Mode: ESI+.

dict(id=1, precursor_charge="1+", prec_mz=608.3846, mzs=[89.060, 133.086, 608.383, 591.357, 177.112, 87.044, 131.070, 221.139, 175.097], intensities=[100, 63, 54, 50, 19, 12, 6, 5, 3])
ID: C26H54O14, [M+NH4]+: HO-PEG13-OH or an isomer (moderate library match). OCCOCCOCCOCCOCCOCCOCCOCCOCCOCCOCCOCCOCCO. Eluted at 7.0 min.
Assigned peaks: 87.044 C4H7O2+; 89.060 C4H9O2+; 133.086 C6H13O3+; 177.112 C8H17O4+; 221.139 C10H21O5+; 608.383 C26H58NO14+ (precursor)

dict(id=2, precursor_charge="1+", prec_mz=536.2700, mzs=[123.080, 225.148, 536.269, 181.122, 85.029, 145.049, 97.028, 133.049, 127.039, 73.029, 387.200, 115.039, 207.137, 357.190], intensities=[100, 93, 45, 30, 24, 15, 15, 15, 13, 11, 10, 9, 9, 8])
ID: Likely formula C24H38O12 ([M+NH4]+, ion C24H42NO12+). Estimated probability 0.96. Eluted at 7.0 min.
Assigned peaks: 73.029 C3H5O2+; 85.029 C4H5O2+; 97.028 C5H5O2+; 115.039 C5H7O3+; 123.080 C8H11O+; 127.039 C6H7O3+; 133.049 C5H9O4+; 145.049 C6H9O4+; 181.122 C11H17O2+; 225.148 C13H21O3+; 357.190 C18H29O7+; 387.200 C19H31O8+; 536.269 C24H42NO12+ (precursor)

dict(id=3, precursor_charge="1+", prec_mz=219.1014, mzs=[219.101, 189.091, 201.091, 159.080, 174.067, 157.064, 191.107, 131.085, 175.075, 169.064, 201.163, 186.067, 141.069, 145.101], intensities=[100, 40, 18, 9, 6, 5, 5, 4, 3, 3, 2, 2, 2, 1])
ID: Ion formula C13H15O3+; adduct and structure open. Estimated probability 1.00. Eluted at 6.7 min.
Assigned peaks: 131.085 C10H11+; 141.069 C11H9+; 157.064 C11H9O+; 159.080 C11H11O+; 169.064 C12H9O+; 174.067 C11H10O2+•; 175.075 C11H11O2+; 189.091 C12H13O2+; 191.107 C12H15O2+; 201.091 C13H13O2+; 219.101 C13H15O3+ (precursor)

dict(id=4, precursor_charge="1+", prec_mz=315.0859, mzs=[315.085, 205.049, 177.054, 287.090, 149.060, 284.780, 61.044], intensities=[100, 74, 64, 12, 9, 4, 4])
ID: Ion formula C17H15O6+; adduct and structure open. Estimated probability 1.00. Eluted at 6.7 min.
Assigned peaks: 149.060 C9H9O2+; 177.054 C10H9O3+; 205.049 C11H9O4+; 287.090 C16H15O5+; 315.085 C17H15O6+ (precursor)

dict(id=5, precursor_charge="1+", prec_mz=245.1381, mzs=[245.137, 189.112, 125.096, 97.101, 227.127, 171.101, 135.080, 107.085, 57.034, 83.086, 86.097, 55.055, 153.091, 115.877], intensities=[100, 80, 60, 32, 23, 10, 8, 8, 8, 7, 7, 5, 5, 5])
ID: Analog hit: Diethyl 2-methyl-3-oxosuccinate | CCOC(=O)C(=O)C(C)C(=O)OCC | [M+H]+ | delta +42.0470 | +C3H6. 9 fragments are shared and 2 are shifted. Ion C12H21O5+, neutral C12H20O5. The scaffold is a hypothesis. Eluted at 6.7 min.
Assigned peaks: 55.055 C4H7+; 57.034 C3H5O+; 83.086 C6H11+; 97.101 C7H13+; 107.085 C8H11+; 125.096 C8H13O+; 135.080 C9H11O+; 153.091 C9H13O2+; 171.101 C9H15O3+; 189.112 C9H17O4+; 245.137 C12H21O5+ (precursor)

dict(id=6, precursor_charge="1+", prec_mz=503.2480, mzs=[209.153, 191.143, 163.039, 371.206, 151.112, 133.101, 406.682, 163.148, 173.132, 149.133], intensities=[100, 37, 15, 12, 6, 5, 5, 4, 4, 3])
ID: Likely formula C24H38O11 ([M+H]+, ion C24H39O11+). Class: Fatty Acyls. Estimated probability 0.91. Eluted at 7.2 min.
Structure candidates for C24H38O11 [M+H]+, most likely first: CC1=C(C=CC(C)OC2OC(COC3OCC(O)C(O)C3O)C(O)C(O)C2O)C(C)(C)CC(=O)C1 20%; CC1=C(C=CC(C)OC2OC(CO)C(O)C(O)C2OC2OCC(O)(CO)C2O)C(C)(C)CC(=O)C1 6%; CC1=CC(=O)CC(C)(C)C1C=CC(C)OC1OC(COC2OC(CO)C(O)C2O)C(O)C(O)C1O 3%; none of these 71%
Assigned peaks: 133.101 C10H13+; 151.112 C10H15O+; 163.039 C9H7O3+; 163.148 C12H19+; 191.143 C13H19O+; 209.153 C13H21O2+; 371.206 C19H31O7+

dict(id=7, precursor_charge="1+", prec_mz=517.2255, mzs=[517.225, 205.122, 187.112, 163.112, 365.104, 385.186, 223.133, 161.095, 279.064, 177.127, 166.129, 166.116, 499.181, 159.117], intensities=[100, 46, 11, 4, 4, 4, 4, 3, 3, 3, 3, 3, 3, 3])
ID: Likely formula C22H38O12 ([M+Na]+, ion C22H38NaO12+). Another ion of the same compound would help confirm this. Estimated probability 0.92. Eluted at 6.8 min.
Assigned peaks: 159.117 C12H15+; 161.095 C9H14NaO+; 163.112 C11H15O+; 177.127 C12H17O+; 187.112 C13H15O+; 205.122 C13H17O2+; 223.133 C13H19O3+; 279.064 C17H11O4+; 365.104 C12H22NaO11+; 385.186 C19H29O8+; 517.225 C22H38NaO12+ (precursor)

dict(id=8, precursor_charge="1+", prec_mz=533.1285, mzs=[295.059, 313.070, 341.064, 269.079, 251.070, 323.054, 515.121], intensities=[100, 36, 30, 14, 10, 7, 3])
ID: Likely formula C25H24O13 ([M+H]+, ion C25H25O13+). Estimated probability 0.93. Eluted at 7.0 min.
Assigned peaks: 251.070 C16H11O3+; 295.059 C17H11O5+; 313.070 C17H13O6+; 323.054 C18H11O6+; 341.064 C18H13O7+

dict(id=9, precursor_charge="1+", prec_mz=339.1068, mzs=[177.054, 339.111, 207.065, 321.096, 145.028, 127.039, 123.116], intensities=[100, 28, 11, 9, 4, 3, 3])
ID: Ion formula C16H19O8+; adduct and structure open. Estimated probability 1.00. Eluted at 7.1 min.
Assigned peaks: 145.028 C9H5O2+; 177.054 C10H9O3+; 207.065 C11H11O4+; 321.096 C16H17O7+; 339.111 C16H19O8+ (precursor)

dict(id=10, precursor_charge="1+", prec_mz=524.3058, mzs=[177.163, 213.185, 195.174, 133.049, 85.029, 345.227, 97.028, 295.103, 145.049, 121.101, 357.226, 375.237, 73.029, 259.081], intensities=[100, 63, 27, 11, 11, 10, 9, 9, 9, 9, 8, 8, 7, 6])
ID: Likely formula C24H42O11 ([M+NH4]+, ion C24H46NO11+). Estimated probability 0.96. Eluted at 7.1 min.
Assigned peaks: 73.029 C3H5O2+; 85.029 C4H5O2+; 97.028 C5H5O2+; 121.101 C9H13+; 133.049 C5H9O4+; 145.049 C6H9O4+; 177.163 C13H21+; 195.174 C13H23O+; 213.185 C13H25O2+; 259.081 C11H15O7+; 345.227 C18H33O6+; 357.226 C19H33O6+; 375.237 C19H35O7+

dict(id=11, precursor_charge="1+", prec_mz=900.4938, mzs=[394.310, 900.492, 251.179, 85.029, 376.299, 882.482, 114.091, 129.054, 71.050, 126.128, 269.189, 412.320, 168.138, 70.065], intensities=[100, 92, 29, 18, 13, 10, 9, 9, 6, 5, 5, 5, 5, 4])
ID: Likely formula C45H73NO17 ([M+H]+, ion C45H74NO17+). Class: Steroids and steroid derivatives. Estimated probability 0.91. Eluted at 7.2 min.
Assigned peaks: 70.065 C4H8N+; 71.050 C4H7O+; 85.029 C4H5O2+; 114.091 C6H12NO+; 126.128 C8H16N+; 129.054 C6H9O3+; 168.138 C10H18NO+; 251.179 C19H23+; 269.189 C19H25O+; 376.299 C27H38N+; 394.310 C27H40NO+; 412.320 C27H42NO2+; 882.482 C45H72NO16+; 900.492 C45H74NO17+ (precursor)

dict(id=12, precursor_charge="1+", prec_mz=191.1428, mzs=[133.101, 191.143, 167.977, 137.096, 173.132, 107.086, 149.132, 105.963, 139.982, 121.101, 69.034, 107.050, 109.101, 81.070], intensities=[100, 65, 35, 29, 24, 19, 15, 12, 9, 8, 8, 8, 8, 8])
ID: Ion formula C13H19O+; adduct and structure open. Estimated probability 1.00. Eluted at 7.3 min.
Structure candidates, most likely first: CC1=CC(=O)CC(C)(C)C1C=CC(C)O as [M+H-H2O]+ 8%; 4-(2,6,6-Trimethylcyclohexa-1,3-dienyl)but-3-en-2-one, CC(=O)C=CC1=C(C)C=CCC1(C)C as [M+H]+ 5%; CC(=O)C=CC1C(C)=CCC(O)C1(C)C as [M+H-H2O]+ 4%; Megastigmatrienone, C=CC=CC1C(C)=CC(=O)CC1(C)C as [M+H]+ 3%; none of these 80%
Assigned peaks: 69.034 C4H5O+; 81.070 C6H9+; 107.050 C7H7O+; 107.086 C8H11+; 109.101 C8H13+; 121.101 C9H13+; 133.101 C10H13+; 137.096 C9H13O+; 149.132 C11H17+; 173.132 C13H17+; 191.143 C13H19O+ (precursor)

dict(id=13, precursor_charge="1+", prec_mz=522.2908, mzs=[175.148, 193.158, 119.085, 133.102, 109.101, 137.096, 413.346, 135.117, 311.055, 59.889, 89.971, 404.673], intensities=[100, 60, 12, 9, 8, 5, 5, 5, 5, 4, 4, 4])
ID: Likely formula C24H40O11 ([M+NH4]+, ion C24H44NO11+). Class: Fatty Acyls. Estimated probability 0.95. Eluted at 6.9 min.
Assigned peaks: 109.101 C8H13+; 119.085 C9H11+; 133.102 C10H13+; 135.117 C10H15+; 137.096 C9H13O+; 175.148 C13H19+; 193.158 C13H21O+

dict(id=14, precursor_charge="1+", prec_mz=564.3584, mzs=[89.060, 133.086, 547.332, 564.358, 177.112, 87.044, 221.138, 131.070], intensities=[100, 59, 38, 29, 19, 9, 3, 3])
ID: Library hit: dodecaethylene glycol; C24H50O13; [M+NH4]+; OCCOCCOCCOCCOCCOCCOCCOCCOCCOCCOCCOCCO. A positional isomer or stereoisomer could give the same spectrum. Eluted at 6.8 min.
Assigned peaks: 87.044 C4H7O2+; 89.060 C4H9O2+; 131.070 C6H11O3+; 133.086 C6H13O3+; 177.112 C8H17O4+; 221.138 C10H21O5+; 547.332 C24H51O13+; 564.358 C24H54NO13+ (precursor)

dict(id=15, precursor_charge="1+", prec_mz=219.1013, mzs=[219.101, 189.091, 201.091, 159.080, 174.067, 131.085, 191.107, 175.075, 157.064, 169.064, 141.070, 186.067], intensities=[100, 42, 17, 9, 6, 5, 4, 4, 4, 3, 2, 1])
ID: Ion formula C13H15O3+; adduct and structure open. Estimated probability 1.00. Eluted at 7.2 min.
Assigned peaks: 131.085 C10H11+; 141.070 C11H9+; 157.064 C11H9O+; 159.080 C11H11O+; 169.064 C12H9O+; 174.067 C11H10O2+•; 175.075 C11H11O2+; 189.091 C12H13O2+; 191.107 C12H15O2+; 201.091 C13H13O2+; 219.101 C13H15O3+ (precursor)

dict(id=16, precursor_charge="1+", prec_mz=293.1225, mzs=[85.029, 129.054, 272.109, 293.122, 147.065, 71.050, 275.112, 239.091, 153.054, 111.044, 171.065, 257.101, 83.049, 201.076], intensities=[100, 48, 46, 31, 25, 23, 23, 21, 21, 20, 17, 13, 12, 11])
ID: Ion formula C12H21O8+; adduct and structure open. Estimated probability 1.00. Eluted at 7.3 min.
Assigned peaks: 71.050 C4H7O+; 83.049 C5H7O+; 85.029 C4H5O2+; 111.044 C6H7O2+; 129.054 C6H9O3+; 147.065 C6H11O4+; 153.054 C8H9O3+; 171.065 C8H11O4+; 201.076 C9H13O5+; 239.091 C12H15O5+; 257.101 C12H17O6+; 275.112 C12H19O7+; 293.122 C12H21O8+ (precursor)

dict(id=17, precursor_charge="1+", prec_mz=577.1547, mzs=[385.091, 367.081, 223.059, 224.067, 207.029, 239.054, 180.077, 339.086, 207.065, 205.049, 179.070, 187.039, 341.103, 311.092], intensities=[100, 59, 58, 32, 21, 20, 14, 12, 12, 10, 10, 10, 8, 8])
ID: Likely formula C27H28O14 ([M+H]+, ion C27H29O14+). Estimated probability 0.92. Eluted at 7.1 min.
Assigned peaks: 179.070 C10H11O3+; 180.077 C10H12O3+•; 187.039 C11H7O3+; 205.049 C11H9O4+; 207.029 C10H7O5+; 207.065 C11H11O4+; 223.059 C11H11O5+; 224.067 C11H12O5+•; 311.092 C18H15O5+; 339.086 C19H15O6+; 367.081 C20H15O7+; 385.091 C20H17O8+

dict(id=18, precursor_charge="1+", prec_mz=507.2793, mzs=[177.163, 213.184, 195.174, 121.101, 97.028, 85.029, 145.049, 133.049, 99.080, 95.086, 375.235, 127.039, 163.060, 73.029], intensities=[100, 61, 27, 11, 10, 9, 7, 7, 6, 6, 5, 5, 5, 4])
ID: Likely formula C24H42O11 ([M+H]+, ion C24H43O11+). Class: Prenol lipids. Estimated probability 0.85. Eluted at 7.1 min.
Assigned peaks: 85.029 C4H5O2+; 95.086 C7H11+; 97.028 C5H5O2+; 99.080 C6H11O+; 121.101 C9H13+; 127.039 C6H7O3+; 133.049 C5H9O4+; 145.049 C6H9O4+; 163.060 C6H11O5+; 177.163 C13H21+; 195.174 C13H23O+; 213.184 C13H25O2+

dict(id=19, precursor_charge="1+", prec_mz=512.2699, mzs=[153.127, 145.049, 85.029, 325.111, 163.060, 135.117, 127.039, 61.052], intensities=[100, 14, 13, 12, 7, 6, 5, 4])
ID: Likely formula C22H38O12 ([M+NH4]+, ion C22H42NO12+). Estimated probability 0.97. Eluted at 6.8 min.
Assigned peaks: 85.029 C4H5O2+; 127.039 C6H7O3+; 135.117 C10H15+; 145.049 C6H9O4+; 153.127 C10H17O+; 163.060 C6H11O5+

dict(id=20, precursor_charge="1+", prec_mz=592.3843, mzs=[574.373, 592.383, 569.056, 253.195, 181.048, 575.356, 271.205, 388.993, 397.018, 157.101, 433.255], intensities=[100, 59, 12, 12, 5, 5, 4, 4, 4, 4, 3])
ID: Likely formula C33H53NO8 ([M+H]+, ion C33H54NO8+). Class: Steroids and steroid derivatives. Estimated probability 0.92. Eluted at 6.9 min.
Structure candidates for C33H53NO8 [M+H]+, most likely first: CC1CNC2(OC3CC4C5CC=C6CC(OC7OC(CO)C(O)C(O)C7O)CCC6(C)C5CCC4(C)C3C2C)C(O)C1 (in silico) 11%; none of these 89%
Assigned peaks: 253.195 C19H25+; 271.205 C19H27O+; 574.373 C33H52NO7+; 575.356 C33H51O8+; 592.383 C33H54NO8+ (precursor)

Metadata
Species: Solanum swartzianum
Mass spectrometer: Q Exactive Plus
Preparation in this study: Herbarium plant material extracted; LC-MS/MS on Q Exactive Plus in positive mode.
Method: positive mode, Q Exactive Plus
Material: herbarium plant specimen
Data set: RFA Herbarium Solanum samples 2018
